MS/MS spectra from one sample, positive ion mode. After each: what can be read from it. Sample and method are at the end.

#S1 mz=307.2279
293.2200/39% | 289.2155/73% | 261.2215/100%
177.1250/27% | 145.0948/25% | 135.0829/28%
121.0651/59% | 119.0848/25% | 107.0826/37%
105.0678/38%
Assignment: Composition C19H31O3+; not identified further. It comes off at 223 s.

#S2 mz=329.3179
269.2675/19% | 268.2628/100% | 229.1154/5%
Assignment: Likely formula C19H40N2O2 ([M+H]+, ion C19H41N2O2+). It comes off at 227 s.
Ranked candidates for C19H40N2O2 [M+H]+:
  N,N-dimethyl-3-(tetradecanoylamino)propan-1-amine oxide, CCCCCCCCCCCCCC(=O)NCCC[N+](C)(C)[O-] 0.46
  other 0.54

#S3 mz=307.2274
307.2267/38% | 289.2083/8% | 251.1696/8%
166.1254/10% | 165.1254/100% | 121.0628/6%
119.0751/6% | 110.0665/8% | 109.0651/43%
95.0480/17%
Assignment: Composition C19H31O3+; not identified further. It comes off at 252 s.
Ranked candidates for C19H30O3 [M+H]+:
  9-(3-methyl-5-pentylfuran-2-yl)non-8-enoic acid, CCCCCc1cc(C)c(C=CCCCCCCC(=O)O)o1 0.44
  other 0.56

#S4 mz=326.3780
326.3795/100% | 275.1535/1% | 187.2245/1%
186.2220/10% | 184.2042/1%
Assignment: Didecyl-dimethylammonium, CCCCCCCCCC[N+](C)(C)CCCCCCCCCC or a close isomer (C22H48N, [M]+). It comes off at 275 s.
Ranked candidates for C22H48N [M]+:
  Didecyl-dimethylammonium, CCCCCCCCCC[N+](C)(C)CCCCCCCCCC 0.96
  other 0.04

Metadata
Instrument: microTOF LC
Preparation in this study: Culture extracts diluted 1:10 and analysed by microTOF LC-MS; media controls diluted 1:10 or 1:100.
This injection: material: lugdunomycin; run type: standard
Study: Streptomyces species QL37 standards
